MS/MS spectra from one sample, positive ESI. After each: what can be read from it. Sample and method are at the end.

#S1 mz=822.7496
523.4696(24) <C33H63O4+>; 549.4853(81) <C35H65O4+>; 551.5003(23) <C35H67O4+>; 577.5157(26) <C37H69O4+>; 822.7495(100) <precursor>
Assignment: Lipid: TG 48:1 (C51H96O6, [M+NH4]+). Observed at 622 s.

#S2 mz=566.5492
252.2657(5); 264.2685(68) <C18H34N+>; 282.2798(9) <C18H36NO+>; 530.5288(10) <C36H68NO+ (loss of 2 H2O)>; 548.5359(100) <C36H70NO2+ (loss of H2O)>; 566.5447(21) <precursor>
Assignment: [M+H]+ of Cer 18:1;O2/18:0, C36H71NO3 (rule-based lipid annotation). Observed at 450 s.

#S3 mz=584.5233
285.2434(8) <C17H33O3+>; 311.2574(24) <C19H35O3+>; 313.2746(26) <C19H37O3+>; 339.2877(9) <C21H39O3+>; 371.2256(4); 507.3420(5); 549.4864(100) <C35H65O4+ (loss of H2O + NH3)>; 567.4988(8) <C35H67O5+ (loss of NH3)>; 584.5248(23) <precursor>
Assignment: Fragments are those of a diacylglycerol. Mass fits DG 32:1, C35H66O5, as [M+NH4]+. Only the total of carbons and double bonds is known. Observed at 453 s.

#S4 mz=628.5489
355.0698(8); 355.2826(13) <C21H39O4+>; 371.0986(7); 383.3141(46) <C23H43O4+>; 411.3458(51) <C25H47O4+>; 439.3778(18) <C27H51O4+>; 467.4070(40) <C29H55O4+>; 495.4359(6); 523.4649(7); 628.5470(100) <precursor>
Assignment: Lipid: TG 34:0 (C37H70O6, [M+NH4]+). Observed at 501 s.

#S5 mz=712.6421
411.3487(10) <C25H47O4+>; 439.3760(34) <C27H51O4+>; 467.4074(33) <C29H55O4+>; 495.4376(54) <C31H59O4+>; 523.4670(11); 551.5017(6) <C35H67O4+>; 712.6410(100) <precursor>
Assignment: Lipid: TG 40:0 (C43H82O6, [M+NH4]+). Observed at 572 s.

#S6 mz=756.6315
184.0738(9); 264.2650(28); 264.2822(8); 282.2766(5); 558.5496(13); 576.5699(67) <C38H74NO2+>; 615.5547(17) <C37H75O6+>; 641.5765(11) <C42H75NO3+•>; 738.6202(100) <C44H84NO7+ (loss of H2O)>; 756.6293(58) <precursor>
Assignment: C44H86NO8+; most likely C44H85NO8 as [M+H]+. No structure assigned. Observed at 445 s.

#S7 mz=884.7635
264.2664(2) <C18H34N+>; 563.5023(3) <C36H67O4+>; 587.4985(16) <C38H67O4+>; 589.5184(14) <C38H69O4+>; 597.4826(13) <C39H65O4+>; 599.5009(6) <C39H67O4+>; 866.8267(13); 867.7356(11); 877.7169(8); 884.7661(100) <precursor>
Assignment: Lipid: TG 53:5 (C56H98O6, [M+NH4]+). Observed at 614 s.

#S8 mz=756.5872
335.3288(3) <C23H43O+>; 337.2729(43) <C21H37O3+>; 420.3204(22) <C22H47NO4P+>; 460.2797(3) <C23H43NO6P+>; 615.5696(11) <C41H75O3+>; 756.5856(100) <precursor>
Assignment: C43H83NO7P+; most likely C43H82NO7P as [M+H]+. No structure assigned. Class: Glycerophospholipids. Observed at 475 s.

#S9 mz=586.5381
313.2711(46) <C19H37O3+>; 551.4996(100) <C35H67O4+ (loss of H2O + NH3)>; 586.5408(20) <precursor>
Assignment: Lipid: DG 16:0_16:0 (C35H68O5, [M+NH4]+). Observed at 478 s.

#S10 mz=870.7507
571.4683(4) <C37H63O4+>; 573.4852(42) <C37H65O4+>; 575.5010(9) <C37H67O4+>; 597.4857(7) <C39H65O4+>; 599.5009(23) <C39H67O4+>; 853.7220(15) <C55H97O6+ (loss of NH3)>; 870.7510(100) <precursor>
Assignment: Lipid: TG 52:5 (C55H96O6, [M+NH4]+). Observed at 601 s.

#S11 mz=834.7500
535.4724(6) <C34H63O4+>; 537.4852(35) <C34H65O4+>; 549.4882(3) <C35H65O4+>; 561.4842(41) <C36H65O4+>; 563.4984(6); 575.4995(38) <C37H67O4+>; 834.7502(100) <precursor>
Assignment: triacylglycerol; TG 49:2; C52H96O6; [M+NH4]+. Observed at 616 s.

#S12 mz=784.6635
184.0709(24); 264.2675(22) <C18H34N+>; 447.3450(4); 586.5888(5) <C40H76NO+>; 604.5988(47) <C40H78NO2+>; 622.6183(9); 643.5922(12); 749.6126(5); 766.6546(100) <C46H88NO7+ (loss of H2O)>
Assignment: C46H90NO8+; most likely C46H89NO8 as [M+H]+. No structure assigned. Observed at 478 s.

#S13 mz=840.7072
543.4358(7); 545.4509(12); 573.4841(4) <C37H65O4+>; 595.4700(5) <C39H63O4+>; 599.4983(9) <C39H67O4+>; 763.5030(14); 775.5374(9); 793.5464(7); 823.6755(9) <C53H91O6+ (loss of NH3)>; 840.7007(100) <precursor>
Assignment: [M+NH4]+ of TG 50:6, C53H90O6 (rule-based lipid annotation). Only the total of carbons and double bonds is known. Observed at 578 s.

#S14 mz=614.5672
313.2743(19) <C19H37O3+>; 341.3045(17) <C21H41O3+>; 341.3285(5); 579.5327(100) <C37H71O4+ (loss of H2O + NH3)>
Assignment: Ion formula probably C37H76NO5+. Observed at 511 s.

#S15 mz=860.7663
561.4849(15) <C36H65O4+>; 563.4998(20) <C36H67O4+>; 565.5162(4) <C36H69O4+>; 573.4857(6) <C37H65O4+>; 575.4990(8) <C37H67O4+>; 587.4993(11) <C38H67O4+>; 601.5156(15) <C39H69O4+>; 603.5311(5) <C39H71O4+>; 843.7357(5); 860.7635(100) <precursor>
Assignment: Level 3: TG 51:3 | C54H98O6 | [M+NH4]+. Observed at 622 s.

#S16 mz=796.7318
495.4409(5) <C31H59O4+>; 509.4520(7) <C32H61O4+>; 523.4695(74) <C33H63O4+>; 537.4866(12) <C34H65O4+>; 551.5016(34) <C35H67O4+>; 745.5054(3); 796.7347(100) <precursor>
Assignment: [M+NH4]+ of TG 46:0, C49H94O6 (rule-based lipid annotation). Observed at 623 s.

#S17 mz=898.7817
599.5014(43) <C39H67O4+>; 601.5165(62) <C39H69O4+>; 603.5303(5) <C39H71O4+>; 881.7552(22) <C57H101O6+ (loss of NH3)>; 898.7811(100) <precursor>
Assignment: triacylglycerol; TG 54:5; C57H100O6; [M+NH4]+. Sum composition; the individual chains are not resolved. Observed at 616 s.

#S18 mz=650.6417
264.2672(46) <C18H34N+>; 282.2780(6) <C18H36NO+>; 614.6196(11) <C42H80NO+ (loss of 2 H2O)>; 632.6285(100) <C42H82NO2+ (loss of H2O)>; 650.6395(18) <precursor>
Assignment: Cer 18:1;O2/24:0, C42H83NO3, [M+H]+; ceramide by its class-specific fragments. Observed at 535 s.

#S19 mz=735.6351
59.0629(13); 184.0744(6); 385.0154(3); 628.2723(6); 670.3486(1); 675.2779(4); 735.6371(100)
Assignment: No annotation. Observed at 611 s.

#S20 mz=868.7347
261.2199(2) <C18H29O+>; 571.4683(9) <C37H63O4+>; 573.4838(25) <C37H65O4+>; 575.5049(2); 595.4671(12) <C39H63O4+>; 597.4852(6) <C39H65O4+>; 599.5019(3) <C39H67O4+>; 833.6987(2) <C55H93O5+ (loss of H2O + NH3)>; 851.7039(12); 868.7337(100) <precursor>
Assignment: [M+NH4]+ of TG 52:6, C55H94O6 (rule-based lipid annotation). Observed at 593 s.

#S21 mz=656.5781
309.0407(5); 327.0577(5); 383.3125(42) <C23H43O4+>; 411.3416(22); 439.3767(67) <C27H51O4+>; 467.4110(12) <C29H55O4+>; 495.4395(33) <C31H59O4+>; 551.4917(7); 591.3671(9); 656.5792(100) <precursor>
Assignment: [M+NH4]+ of TG 36:0, C39H74O6 (rule-based lipid annotation). Observed at 527 s.

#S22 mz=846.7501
547.4688(17) <C35H63O4+>; 549.4849(45) <C35H65O4+>; 551.4995(2) <C35H67O4+>; 573.4840(44) <C37H65O4+>; 575.4999(35) <C37H67O4+>; 601.5147(16) <C39H69O4+>; 829.7214(8) <C53H97O6+ (loss of NH3)>; 846.7485(100) <precursor>
Assignment: Level 3: TG 50:3 | C53H96O6 | [M+NH4]+. Observed at 612 s.

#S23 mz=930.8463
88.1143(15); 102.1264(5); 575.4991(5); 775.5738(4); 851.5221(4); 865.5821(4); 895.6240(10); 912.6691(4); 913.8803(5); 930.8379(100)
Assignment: Unknown. Observed at 617 s.

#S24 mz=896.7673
597.4845(11) <C39H65O4+>; 599.5005(61) <C39H67O4+>; 601.5142(11) <C39H69O4+>; 879.7381(23) <C57H99O6+ (loss of NH3)>; 896.7646(100) <precursor>
Assignment: [M+NH4]+ of TG 54:6, C57H98O6 (rule-based lipid annotation). Observed at 605 s.

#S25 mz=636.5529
263.2349(5) <C18H31O+>; 337.2716(64) <C21H37O3+>; 339.2878(76) <C21H39O3+>; 601.5140(100) <C39H69O4+ (loss of H2O + NH3)>; 619.5222(23); 636.5546(70) <precursor>
Assignment: diacylglycerol; DG 18:1_18:2; C39H70O5; [M+NH4]+. Observed at 463 s.

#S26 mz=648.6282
252.2670(4) <C17H34N+>; 264.2673(46) <C18H34N+>; 282.2786(6) <C18H36NO+>; 612.6042(10) <C42H78NO+ (loss of 2 H2O)>; 630.6146(100) <C42H80NO2+ (loss of H2O)>; 648.6243(23) <precursor>
Assignment: Fragments are those of a ceramide. Mass fits Cer 18:1;O2/24:1, C42H81NO3, as [M+H]+. Observed at 509 s.

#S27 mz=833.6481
650.5821(13); 773.5060(1); 774.5719(18) <C44H82NNaO6P+ (loss of C3H9N)>; 833.6473(100) <precursor>
Assignment: [M+Na]+ of SM 42:3;O2, C47H91N2O6P. Observed at 443 s.

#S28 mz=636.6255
252.2672(4) <C17H34N+>; 264.2676(45) <C18H34N+>; 282.2781(7) <C18H36NO+>; 600.6043(10) <C41H78NO+ (loss of 2 H2O)>; 618.6150(100) <C41H80NO2+ (loss of H2O)>; 636.6253(20) <precursor>
Assignment: ceramide; Cer 18:1;O2/23:0; C41H81NO3; [M+H]+. Observed at 524 s.

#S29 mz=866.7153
569.4544(15) <C37H61O4+>; 571.4705(16) <C37H63O4+>; 595.4733(6) <C39H63O4+>; 597.4835(11) <C39H65O4+>; 599.4971(4); 806.4298(2); 806.5939(7); 831.6998(2); 849.6880(15); 866.7164(100) <precursor>
Assignment: Lipid: TG 52:7 (C55H92O6, [M+NH4]+). Observed at 580 s.

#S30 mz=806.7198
509.4531(20) <C32H61O4+>; 521.4575(4) <C33H61O4+>; 533.4529(14) <C34H61O4+>; 535.4692(19) <C34H63O4+>; 537.4810(3); 547.4696(20) <C35H63O4+>; 549.4875(7) <C35H65O4+>; 561.4832(16) <C36H65O4+>; 575.5016(12) <C37H67O4+>; 806.7219(100) <precursor>
Assignment: Level 3: TG 47:2 | C50H92O6 | [M+NH4]+. Observed at 603 s.

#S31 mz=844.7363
545.4528(4) <C35H61O4+>; 547.4683(41) <C35H63O4+>; 549.4836(7) <C35H65O4+>; 571.4683(5) <C37H63O4+>; 573.4825(11); 575.4972(2); 599.4998(25) <C39H67O4+>; 827.7057(13) <C53H95O6+ (loss of NH3)>; 844.7335(100) <precursor>
Assignment: [M+NH4]+ of TG 50:4, C53H94O6 (rule-based lipid annotation). Only the total of carbons and double bonds is known. Observed at 598 s.

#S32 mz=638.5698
339.2884(100) <C21H39O3+>; 603.5298(79) <C39H71O4+ (loss of H2O + NH3)>; 621.5394(10); 638.5705(45) <precursor>
Assignment: diacylglycerol; DG 18:1_18:1; C39H72O5; [M+NH4]+. Observed at 485 s.

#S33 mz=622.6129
252.2678(4) <C17H34N+>; 264.2683(50) <C18H34N+>; 282.2783(8) <C18H36NO+>; 586.5903(10) <C40H76NO+ (loss of 2 H2O)>; 604.6008(100) <C40H78NO2+ (loss of H2O)>; 622.6112(20) <precursor>
Assignment: Cer 18:1;O2/22:0, C40H79NO3, [M+H]+; ceramide by its class-specific fragments. Observed at 508 s.

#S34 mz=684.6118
355.0656(5); 383.3159(11) <C23H43O4+>; 411.3479(24) <C25H47O4+>; 429.0839(9); 439.3739(44); 467.4078(69) <C29H55O4+>; 495.4442(12); 523.4701(12) <C33H63O4+>; 551.4959(8); 684.6126(100) <precursor>
Assignment: Lipid: TG 38:0 (C41H78O6, [M+NH4]+). Observed at 550 s.

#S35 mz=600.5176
183.1716(5); 355.2856(8) <C21H39O4+>; 383.3154(100) <C23H43O4+>; 411.3481(8) <C25H47O4+>; 414.2840(6); 415.2487(5); 439.3757(70) <C27H51O4+>; 467.4128(12) <C32H53NO+•>; 550.6401(6); 600.5164(85) <precursor>
Assignment: Lipid: TG 32:0 (C35H66O6, [M+NH4]+). Observed at 470 s.

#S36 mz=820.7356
521.4528(8) <C33H61O4+>; 523.4688(30) <C33H63O4+>; 547.4695(42) <C35H63O4+>; 549.4831(15) <C35H65O4+>; 561.4818(2); 575.4997(36) <C37H67O4+>; 577.5178(3) <C37H69O4+>; 820.7341(100) <precursor>
Assignment: Lipid: TG 48:2 (C51H94O6, [M+NH4]+). Only the total of carbons and double bonds is known. Observed at 608 s.

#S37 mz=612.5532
313.2723(59) <C19H37O3+>; 339.2885(65) <C21H39O3+>; 577.5165(100) <C37H69O4+ (loss of H2O + NH3)>; 595.5264(8) <C37H71O5+ (loss of NH3)>; 612.5524(40) <precursor>
Assignment: Lipid: DG 16:0_18:1 (C37H70O5, [M+NH4]+). Observed at 480 s.

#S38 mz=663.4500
383.1361(4); 439.2005(12) <C26H32O4P+>; 495.2642(44) <C30H40O4P+>; 551.3260(40) <C34H48O4P+>; 607.3887(43) <C38H56O4P+ (loss of C4H8)>; 663.4510(100) <precursor>
Assignment: Level 2: Tris(2,4-di-tert-butylphenyl)phosphate | C42H63O4P | [M+H]+ | CC(C)(C)c1ccc(OP(=O)(Oc2ccc(C(C)(C)C)cc2C(C)(C)C)Oc2ccc(C(C)(C)C)cc2C(C)(C)C)c(C(C)(C)C)c1. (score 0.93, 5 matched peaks). Observed at 459 s.

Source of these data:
This injection: run type: pooled QC
Data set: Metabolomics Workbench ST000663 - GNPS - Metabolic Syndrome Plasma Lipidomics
